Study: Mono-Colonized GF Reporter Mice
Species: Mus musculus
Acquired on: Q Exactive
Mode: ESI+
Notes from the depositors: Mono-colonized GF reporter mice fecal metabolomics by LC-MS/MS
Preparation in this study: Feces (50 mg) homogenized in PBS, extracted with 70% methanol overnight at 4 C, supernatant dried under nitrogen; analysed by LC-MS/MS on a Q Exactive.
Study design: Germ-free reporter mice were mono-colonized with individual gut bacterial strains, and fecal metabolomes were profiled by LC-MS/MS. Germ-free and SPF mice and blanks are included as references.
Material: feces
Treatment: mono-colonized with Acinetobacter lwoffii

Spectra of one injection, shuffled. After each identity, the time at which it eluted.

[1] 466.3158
76.0395(100) C2H6NO2+, 81.0700(13) C6H9+, 85.0648(12) C5H9O+, 93.0699(8) C7H9+, 95.0855(12) C7H11+, 98.9842(10), 105.0700(11) C8H9+, 107.0856(10) C8H11+, 109.1013(10) C8H13+, 119.0858(7), 121.1014(7), 126.0221(10), 128.0180(7), 133.1012(13), 135.1169(12), 147.1169(15) C11H15+, 149.1326(7), 158.0811(11) C7H12NO3+, 159.1169(26) C12H15+, 161.1324(22) C12H17+, 171.1170(8), 173.1327(15) C13H17+, 175.1121(11) C12H15O+, 175.1483(9) C13H19+, 185.1328(9) C14H17+, 199.1487(9) C15H19+, 209.1325(9) C16H17+, 223.1482(7) C17H19+, 319.2422(18) C24H31+, 337.2526(33) C24H33O+, 338.2564(8), 355.2624(19) C24H35O2+, 412.2845(22) C26H38NO3+ (loss of 3 H2O), 413.2879(7), 430.2956(19), 431.2979(7)
[2] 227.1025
70.0654(69) C4H8N+, 72.0810(15) C4H10N+, 75.0314(4), 77.0233(4) C2H5O3+, 80.9480(4), 84.0445(63) C4H6NO+, 84.0809(11) C5H10N+, 86.0966(8) C5H12N+, 89.0420(24), 90.9768(12), 91.8902(7), 95.1215(4), 100.1121(46), 107.0859(6) C8H11+, 109.0647(5) C7H9O+, 110.0603(8) C6H8NO+, 116.0708(100) C5H10NO2+, 117.0011(4), 121.1009(5) C9H13+, 127.8530(4), 139.0392(13) C7H7O3+ (loss of C3H8N2O), 141.1242(5), 154.0498(8) C7H8NO3+ (loss of C3H7NO), 156.8145(4), 158.1291(5), 162.9954(4), 163.9402(9), 174.0952(8), 181.0974(13) C9H13N2O2+ (loss of CH2O2), 182.0456(6) C8H8NO4+ (loss of C2H7N), 183.2337(5), 209.0924(23) C10H13N2O3+ (loss of H2O), 209.1647(10), 227.1027(30) precursor
[3] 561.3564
81.0700(6) C6H9+, 85.0648(7), 105.0699(5) C8H9+, 107.0857(6) C8H11+, 121.1014(5) C9H13+, 126.0222(73) C2H8NO3S+, 133.1016(5) C10H13+, 145.1015(5) C11H13+, 147.1172(7) C11H15+, 157.1013(5) C12H13+, 159.1169(16) C12H15+, 161.1325(5) C12H17+, 171.1170(6) C13H15+, 185.1325(8) C14H17+, 197.1328(5) C15H17+, 199.1486(17) C15H19+, 208.0640(22) C7H14NO4S+, 209.1328(31), 210.1363(5), 213.1640(14) C16H21+, 223.1483(5), 225.1638(7) C17H21+, 227.1430(31) C16H19O+, 227.1789(10) C17H23+, 228.1466(6), 229.1587(5), 241.1950(10) C18H25+, 319.2420(36) C16H35N2O2S+, 320.2458(11), 337.2526(67) C16H37N2O3S+, 338.2559(21), 462.2673(100) C26H40NO4S+ (loss of C2H13NO3), 463.2705(32), 464.2676(5), 480.2784(12) C26H42NO5S+ (loss of C2H11NO2), 481.2815(5)
[4] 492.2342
70.0655(11) C4H8N+, 116.0707(61) C5H10NO2+, 120.0810(100) C8H10N+, 121.0845(9), 137.0600(7) C8H9O2+, 153.0547(8) C8H9O3+
[5] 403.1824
86.0965(100) C5H12N+, 87.0999(10), 103.0627(4), 133.0611(14) C4H9N2O3+, 179.8104(5), 195.2049(5), 236.0092(4), 243.1333(10) C11H19N2O4+, 271.1289(8) C12H19N2O5+, 324.3709(4)
[6] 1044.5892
91.8894(5), 126.0222(100) C2H8NO3S+, 159.1170(5) C12H15+, 208.0640(6) C7H14NO4S+, 317.2265(4), 335.2375(11), 353.2474(6), 460.2521(4), 478.2616(9), 496.2728(27), 497.2752(5)
[7] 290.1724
70.0656(10) C4H8N+, 72.0812(10) C4H10N+, 73.0106(5), 74.0603(7) C3H8NO+, 84.0810(18) C5H10N+, 85.0287(14) C4H5O2+, 86.0965(72) C5H12N+, 87.0556(6) C3H7N2O+, 89.8679(5), 91.0037(6) C2H3O4+, 120.0659(25) C4H10NO3+, 129.0550(5) C6H9O3+, 143.1181(100) C7H15N2O+, 144.1161(5), 144.1216(7), 171.1132(19) C8H15N2O2+, 173.1287(28) C8H17N2O2+, 204.1026(9), 233.9185(6), 234.1137(5), 243.7583(5), 264.8439(6), 272.1605(9) C12H22N3O4+ (loss of H2O), 274.2168(6)
[8] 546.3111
81.0701(6) C6H9+, 85.0650(4), 105.0702(5) C8H9+, 121.1016(6) C9H13+, 126.0223(13) C2H8NO3S+, 138.0223(26), 147.1172(7) C11H15+, 156.0327(100) C3H10NO4S+, 157.1016(4) C12H13+, 159.1172(9) C12H15+, 171.1172(6) C13H15+, 185.1328(4) C14H17+, 199.1490(8) C15H19+, 209.1328(22) C16H17+, 210.1361(7), 211.1487(5) C16H19+, 213.1640(7) C16H21+, 223.1485(6) C17H19+, 227.1432(21) C16H19O+, 227.1796(5) C17H23+, 238.0748(6) C8H16NO5S+, 281.2267(18), 305.2268(4), 319.2427(15) C24H31+, 320.2468(5), 337.2527(30) C24H33O+, 338.2561(5), 476.2483(8), 492.2780(23) C27H42NO5S+ (loss of 3 H2O), 493.2813(7), 494.2572(4)
[9] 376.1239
86.0965(10), 137.0600(10) C8H9O2+, 148.0602(6), 165.0547(100) C9H9O3+, 166.0580(11), 183.0655(47) C9H11O4+, 184.0690(5), 201.1238(16)
[10] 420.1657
85.0286(7) C4H5O2+, 91.8888(5), 95.0857(5) C7H11+, 117.0701(9) C9H9+, 135.1174(4) C10H15+, 149.0598(5) C9H9O2+, 177.0888(22), 207.0996(17), 227.1067(100) C15H15O2+, 228.1099(16), 251.1067(7) C17H15O2+, 265.3292(4), 292.1098(4), 409.2946(4)
[11] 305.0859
72.0810(5) C4H10N+, 84.0809(5) C5H10N+, 86.0965(7) C5H12N+, 127.0391(14) C6H7O3+, 128.0425(9), 143.1181(6), 159.0279(5) C5H4N4NaO+, 173.0436(100) C6H6N4NaO+, 174.0470(5), 305.0858(12) precursor
[12] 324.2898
62.0605(100) C2H8NO+, 67.0546(7) C5H7+, 71.0858(4) C5H11+, 80.9480(5), 81.0701(10) C6H9+, 83.0857(4) C6H11+, 95.0855(11) C7H11+, 121.1014(4) C9H13+, 293.2110(14), 324.2896(11) precursor
[13] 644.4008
81.0700(9) C6H9+, 95.0856(8) C7H11+, 107.0857(4) C8H11+, 109.1014(9) C8H13+, 121.1017(4) C9H13+, 135.1172(14) C10H15+, 147.1170(7) C11H15+, 149.1327(9) C11H17+, 161.1326(9) C12H17+, 175.1484(9) C13H19+, 189.1643(12) C14H21+, 201.1645(9) C15H21+, 203.1798(7) C15H23+, 215.1796(10) C16H23+, 239.1648(5) C14H23O3+, 243.2105(10) C18H27+, 257.2270(5) C19H29+, 397.3106(8), 413.3412(6) C28H45O2+, 415.3208(100) C27H43O3+, 416.3239(27), 433.3329(7) C27H45O4+
[14] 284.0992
70.0654(22) C4H8N+, 84.0808(6) C5H10N+, 110.0714(21) C5H8N3+, 116.0708(12) C5H10NO2+, 141.1025(10) C7H13N2O+, 152.0568(100) C5H6N5O+, 153.0603(7), 169.0974(9) C8H13N2O2+, 180.1132(13) C9H14N3O+, 187.1081(5), 243.1450(6)
[15] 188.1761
58.0656(6) C3H8N+, 60.0561(15), 70.0654(29) C4H8N+, 72.0811(100) C4H10N+, 73.0844(4), 84.0445(10) C4H6NO+, 84.0809(21) C5H10N+, 86.0965(28) C5H12N+, 95.0604(11), 96.0444(5), 100.0757(74) C5H10NO+ (loss of C4H12N2), 101.0793(4), 111.0444(4), 112.1121(4) C7H14N+ (loss of C2H8N2O), 114.0915(14) C6H12NO+ (loss of C3H10N2), 117.1023(8) C5H13N2O+ (loss of C4H9N), 121.9663(6), 125.0601(5), 128.0709(7), 129.1025(7) C6H13N2O+ (loss of C3H9N), 130.0866(28), 142.1230(5), 144.1383(6), 147.1129(5), 155.1182(5), 171.1493(43) C9H19N2O+ (loss of NH3), 172.1081(6), 172.1527(5), 188.1761(45) precursor

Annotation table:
1 (466.3158): Formula C26H43NO6, ion [M+H]+. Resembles glycohyocholic acid (OC(=O)CNC(=O)CCC(C)C1CCC2C3C(O)C(O)C4CC(O)CCC4(C)C3CCC12C) but not peak for peak; possibly an isomer. Compound class: Lipids and lipid-like molecules > Steroids and steroid derivatives. Eluted at 3.6 min.
2 (227.1025): Likely formula C10H14N2O4 ([M+H]+, ion C10H15N2O4+). Likely class: Carboxylic acids and derivatives. Confidence 0.90. Eluted at 0.6 min.
3 (561.3564): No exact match. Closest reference: Taurocholic acid, CC(CCC(=O)NCCS(=O)(=O)O)C1CCC2C3C(O)CC4CC(O)CCC4(C)C3CC(O)C12C ([M+NH4]+ 533.3255), shifted by +28.0313 (+C2H4). (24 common, 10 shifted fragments) So [M+NH4]+ of C28H49NO7S. Treat the relationship as a lead only. Eluted at 3.6 min.
4 (492.2342): Ion formula C24H34N3O8+; adduct and structure open. Likely class: Carboxylic acids and derivatives. Confidence 0.99. Eluted at 3.4 min.
5 (403.1824): Likely formula C16H26N4O8 ([M+H]+, ion C16H27N4O8+). Likely class: Polypeptides. Confidence 0.97. Eluted at 1.1 min.
6 (1044.5892): Likely formula C26H43NO7S ([2M+NH4]+, ion C52H90N3O14S2+). Likely class: Steroids and steroid derivatives. This ion alone may not settle the call. Confidence 0.91. Eluted at 3.5 min.
7 (290.1724): Likely formula C12H23N3O5 ([M+H]+, ion C12H24N3O5+). Likely class: Carboxylic acids and derivatives. Eluted at 0.6 min.
Possible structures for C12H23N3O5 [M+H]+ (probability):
  Leu-Ser-Ala, CC(C)CC(N)C(=O)NC(CO)C(=O)NC(C)C(=O)O 0.08
  Ser-Leu-Ala, CC(C)CC(NC(=O)C(N)CO)C(=O)NC(C)C(=O)O 0.07
  Gly-Leu-Thr, CC(C)CC(NC(=O)CN)C(=O)NC(C(=O)O)C(C)O 0.06
  not listed 0.79
8 (546.3111): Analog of Taurocholic acid (CC(CCC(=O)NCCS(=O)(=O)O)C1CCC2C3C(O)CC4CC(O)CCC4(C)C3CC(O)C12C); mass difference +30.0106, +CH2O. 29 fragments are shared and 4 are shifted. So [M+H]+ of C27H47NO8S. The formula is firmer than the structure. Eluted at 3.5 min.
9 (376.1239): Likely formula C15H18O10 ([M+NH4]+, ion C15H22NO10+). Likely class: Organooxygen compounds. Eluted at 0.7 min.
Possible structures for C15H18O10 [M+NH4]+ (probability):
  O=C(O)CCc1cc(O)cc(OC2OC(C(=O)O)C(O)C(O)C2O)c1 0.08
  O=C(CCc1cc(O)cc(O)c1)OC1OC(C(=O)O)C(O)C(O)C1O (in silico) 0.03
  not listed 0.89
10 (420.1657): Likely formula C21H22O8 ([M+NH4]+, ion C21H26NO8+). Confidence 0.95. Eluted at 3.8 min.
11 (305.0859): Likely formula C11H14N4O5 ([M+Na]+, ion C11H14N4NaO5+). Eluted at 0.5 min.
Possible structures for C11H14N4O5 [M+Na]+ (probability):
  1-Methylinosine, Cn1cnc2c(ncn2C2OC(CO)C(O)C2O)c1=O 0.08
  6-O-methylinosine, COc1ncnc2c1ncn2C1OC(CO)C(O)C1O 0.06
  not listed 0.86
12 (324.2898): Level 3: NAE 18:2 | C20H37NO2 | [M+H]+. The chain is known only by its carbons and double bonds. Eluted at 5.9 min.
13 (644.4008): Likely formula C33H54O11 ([M+NH4]+, ion C33H58NO11+). Likely class: Steroids and steroid derivatives. Confidence 0.91. Eluted at 4.5 min.
14 (284.0992): Likely formula C10H13N5O5 ([M+H]+, ion C10H14N5O5+). Likely class: Purine nucleosides. Eluted at 0.4 min.
Possible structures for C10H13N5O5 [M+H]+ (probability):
  Guanosine, Nc1nc2c(ncn2C2OC(CO)C(O)C2O)c(=O)[nH]1 0.17
  Crotonoside, Nc1nc(O)nc2c1ncn2C1OC(CO)C(O)C1O 0.04
  not listed 0.79
15 (188.1761): Level 3: C9H21N3O | [M+H]+ | N1-Acetylspermidine or isomer | CC(=O)NCCCNCCCCN. Compound class: Carboximidic acids and derivatives. Eluted at 0.5 min.
